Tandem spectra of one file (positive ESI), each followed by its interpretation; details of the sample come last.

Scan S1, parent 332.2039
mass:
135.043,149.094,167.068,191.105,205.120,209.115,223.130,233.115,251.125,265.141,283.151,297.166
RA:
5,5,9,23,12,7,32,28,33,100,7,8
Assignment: Likely formula C16H26O6 ([M+NH4]+, ion C16H30NO6+). Estimated probability 1.00. RT 7.3 min.
Assigned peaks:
- m/z 135.043 C8H7O2+
- m/z 149.094 C10H13O+
- m/z 167.068 C9H11O3+
- m/z 205.120 C13H17O2+
- m/z 223.130 C13H19O3+
- m/z 233.115 C14H17O3+
- m/z 251.125 C14H19O4+
- m/z 265.141 C15H21O4+
- m/z 283.151 C15H23O5+
- m/z 297.166 C16H25O5+

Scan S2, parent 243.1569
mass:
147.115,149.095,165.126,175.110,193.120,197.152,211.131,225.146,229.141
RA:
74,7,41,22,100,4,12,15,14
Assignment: The ion is C13H23O4+. Estimated probability 1.00. RT 7.3 min.
Assigned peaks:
- m/z 147.115 C11H15+
- m/z 149.095 C10H13O+
- m/z 165.126 C11H17O+
- m/z 175.110 C12H15O+
- m/z 193.120 C12H17O2+
- m/z 197.152 C12H21O2+
- m/z 211.131 C12H19O3+
- m/z 225.146 C13H21O3+
- m/z 229.141 C12H21O4+

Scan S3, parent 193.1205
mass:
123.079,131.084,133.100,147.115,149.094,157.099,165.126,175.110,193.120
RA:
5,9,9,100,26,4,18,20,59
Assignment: The ion is C12H17O2+. Estimated probability 1.00. RT 7.3 min.
Assigned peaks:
- m/z 123.079 C8H11O+
- m/z 131.084 C10H11+
- m/z 133.100 C10H13+
- m/z 147.115 C11H15+
- m/z 149.094 C10H13O+
- m/z 157.099 C12H13+
- m/z 165.126 C11H17O+
- m/z 175.110 C12H15O+
- m/z 193.120 C12H17O2+ (precursor)

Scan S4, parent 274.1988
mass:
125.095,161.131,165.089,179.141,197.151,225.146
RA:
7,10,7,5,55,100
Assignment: Likely formula C14H24O4 ([M+NH4]+, ion C14H28NO4+). Estimated probability 0.97. RT 7.3 min.
Assigned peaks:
- m/z 125.095 C8H13O+
- m/z 161.131 C12H17+
- m/z 179.141 C12H19O+
- m/z 197.151 C12H21O2+
- m/z 225.146 C13H21O3+

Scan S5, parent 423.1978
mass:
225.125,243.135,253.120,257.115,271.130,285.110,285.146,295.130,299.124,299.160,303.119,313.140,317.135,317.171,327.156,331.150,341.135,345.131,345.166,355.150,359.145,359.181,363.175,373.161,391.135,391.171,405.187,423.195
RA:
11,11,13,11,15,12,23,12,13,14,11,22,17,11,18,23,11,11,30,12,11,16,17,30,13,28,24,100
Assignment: Likely formula C22H30O8 ([M+H]+, ion C22H31O8+). Estimated probability 0.86. RT 7.4 min.
Assigned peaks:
- m/z 225.125 C16H17O+
- m/z 243.135 C16H19O2+
- m/z 257.115 C16H17O3+
- m/z 271.130 C17H19O3+
- m/z 285.146 C18H21O3+
- m/z 295.130 C19H19O3+
- m/z 299.160 C19H23O3+
- m/z 303.119 C17H19O5+
- m/z 313.140 C19H21O4+
- m/z 317.135 C18H21O5+
- m/z 317.171 C19H25O4+
- m/z 327.156 C20H23O4+
- m/z 331.150 C19H23O5+
- m/z 341.135 C20H21O5+
- m/z 345.131 C19H21O6+
- m/z 345.166 C20H25O5+
- m/z 355.150 C21H23O5+
- m/z 359.145 C20H23O6+
- m/z 359.181 C21H27O5+
- m/z 373.161 C21H25O6+
- m/z 391.171 C21H27O7+
- m/z 405.187 C22H29O7+
- m/z 423.195 C22H31O8+ (precursor)

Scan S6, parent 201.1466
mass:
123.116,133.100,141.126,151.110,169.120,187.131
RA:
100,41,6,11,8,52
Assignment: The ion is C11H21O3+. Estimated probability 1.00. RT 7.4 min.
Assigned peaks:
- m/z 123.116 C9H15+
- m/z 133.100 C10H13+
- m/z 141.126 C9H17O+
- m/z 151.110 C10H15O+
- m/z 169.120 C10H17O2+
- m/z 187.131 C10H19O3+

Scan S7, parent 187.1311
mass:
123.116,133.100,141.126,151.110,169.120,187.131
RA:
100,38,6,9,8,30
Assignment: The ion is C10H19O3+. Estimated probability 1.00. RT 7.4 min.
Assigned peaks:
- m/z 123.116 C9H15+
- m/z 133.100 C10H13+
- m/z 141.126 C9H17O+
- m/z 151.110 C10H15O+
- m/z 169.120 C10H17O2+
- m/z 187.131 C10H19O3+ (precursor)

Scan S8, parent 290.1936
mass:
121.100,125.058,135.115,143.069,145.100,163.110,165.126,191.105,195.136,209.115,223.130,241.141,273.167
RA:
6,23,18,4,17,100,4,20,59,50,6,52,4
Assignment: The ion is C14H28NO5+. Estimated probability 1.00. RT 7.4 min.
Assigned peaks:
- m/z 121.100 C9H13+
- m/z 125.058 C7H9O2+
- m/z 135.115 C10H15+
- m/z 143.069 C7H11O3+
- m/z 145.100 C11H13+
- m/z 163.110 C11H15O+
- m/z 165.126 C11H17O+
- m/z 191.105 C12H15O2+
- m/z 195.136 C12H19O2+
- m/z 209.115 C12H17O3+
- m/z 223.130 C13H19O3+
- m/z 241.141 C13H21O4+
- m/z 273.167 C14H25O5+

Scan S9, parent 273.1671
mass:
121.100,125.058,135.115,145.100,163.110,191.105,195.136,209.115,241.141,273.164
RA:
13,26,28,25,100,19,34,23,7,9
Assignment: Likely formula C14H24O5 ([M+H]+, ion C14H25O5+). Estimated probability 0.93. RT 7.4 min.
Assigned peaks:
- m/z 121.100 C9H13+
- m/z 125.058 C7H9O2+
- m/z 135.115 C10H15+
- m/z 145.100 C11H13+
- m/z 163.110 C11H15O+
- m/z 191.105 C12H15O2+
- m/z 195.136 C12H19O2+
- m/z 209.115 C12H17O3+
- m/z 241.141 C13H21O4+
- m/z 273.164 C14H25O5+ (precursor)

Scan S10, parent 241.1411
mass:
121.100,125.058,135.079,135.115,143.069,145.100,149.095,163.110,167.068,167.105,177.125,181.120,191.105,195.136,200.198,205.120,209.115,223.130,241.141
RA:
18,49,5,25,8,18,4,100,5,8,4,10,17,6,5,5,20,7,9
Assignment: The ion is C13H21O4+. Estimated probability 1.00. RT 7.4 min.
Assigned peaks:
- m/z 121.100 C9H13+
- m/z 125.058 C7H9O2+
- m/z 135.079 C9H11O+
- m/z 135.115 C10H15+
- m/z 143.069 C7H11O3+
- m/z 145.100 C11H13+
- m/z 149.095 C10H13O+
- m/z 163.110 C11H15O+
- m/z 167.068 C9H11O3+
- m/z 167.105 C10H15O2+
- m/z 177.125 C12H17O+
- m/z 181.120 C11H17O2+
- m/z 191.105 C12H15O2+
- m/z 195.136 C12H19O2+
- m/z 205.120 C13H17O2+
- m/z 209.115 C12H17O3+
- m/z 223.130 C13H19O3+
- m/z 241.141 C13H21O4+ (precursor)

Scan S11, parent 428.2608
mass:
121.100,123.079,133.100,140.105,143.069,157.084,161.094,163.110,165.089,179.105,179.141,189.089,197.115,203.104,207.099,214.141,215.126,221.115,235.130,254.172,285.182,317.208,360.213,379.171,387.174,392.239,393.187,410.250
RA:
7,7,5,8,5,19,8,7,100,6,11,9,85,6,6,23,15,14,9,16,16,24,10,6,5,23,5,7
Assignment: Likely formula C22H37NO7 ([M+H]+, ion C22H38NO7+). Estimated probability 0.83. RT 7.4 min.
Assigned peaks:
- m/z 121.100 C9H13+
- m/z 123.079 C8H11O+
- m/z 133.100 C10H13+
- m/z 140.105 C8H14NO+
- m/z 143.069 C7H11O3+
- m/z 157.084 C8H13O3+
- m/z 161.094 C11H13O+
- m/z 163.110 C11H15O+
- m/z 165.089 C10H13O2+
- m/z 179.105 C11H15O2+
- m/z 179.141 C12H19O+
- m/z 189.089 C12H13O2+
- m/z 197.115 C11H17O3+
- m/z 203.104 C13H15O2+
- m/z 207.099 C12H15O3+
- m/z 214.141 C11H20NO3+
- m/z 215.126 C11H19O4+
- m/z 221.115 C13H17O3+
- m/z 235.130 C14H19O3+
- m/z 254.172 C14H24NO3+
- m/z 285.182 C19H25O2+
- m/z 317.208 C20H29O3+
- m/z 360.213 C21H30NO4+
- m/z 392.239 C22H34NO5+
- m/z 410.250 C22H36NO6+

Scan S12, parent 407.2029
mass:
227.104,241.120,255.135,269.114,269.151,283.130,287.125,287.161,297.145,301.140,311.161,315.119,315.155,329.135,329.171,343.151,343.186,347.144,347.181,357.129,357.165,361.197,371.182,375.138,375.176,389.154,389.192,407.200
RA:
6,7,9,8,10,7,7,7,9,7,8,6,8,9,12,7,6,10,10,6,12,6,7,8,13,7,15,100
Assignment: Likely formula C22H30O7 ([M+H]+, ion C22H31O7+). Estimated probability 0.82. RT 7.5 min.
Assigned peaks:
- m/z 227.104 C15H15O2+
- m/z 241.120 C16H17O2+
- m/z 255.135 C17H19O2+
- m/z 269.151 C18H21O2+
- m/z 287.125 C17H19O4+
- m/z 287.161 C18H23O3+
- m/z 297.145 C19H21O3+
- m/z 301.140 C18H21O4+
- m/z 311.161 C20H23O3+
- m/z 315.155 C19H23O4+
- m/z 329.135 C19H21O5+
- m/z 329.171 C20H25O4+
- m/z 343.151 C20H23O5+
- m/z 343.186 C21H27O4+
- m/z 347.144 C19H23O6+
- m/z 347.181 C20H27O5+
- m/z 357.165 C21H25O5+
- m/z 361.197 C21H29O5+
- m/z 371.182 C22H27O5+
- m/z 375.176 C21H27O6+
- m/z 389.192 C22H29O6+
- m/z 407.200 C22H31O7+ (precursor)

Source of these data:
Listed for the study as a whole: Synechococcus, environmental samples
Mass spectrometer: Orbitrap Fusion
Preparation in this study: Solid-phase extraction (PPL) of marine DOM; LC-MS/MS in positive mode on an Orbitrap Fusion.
Method: positive mode MS2, Orbitrap Fusion
Material: algal extract diluted in marine DOM
Dataset: DOM Interlab-LCMS 2021 - lab20
Tags: DOM, Inter-Lab study
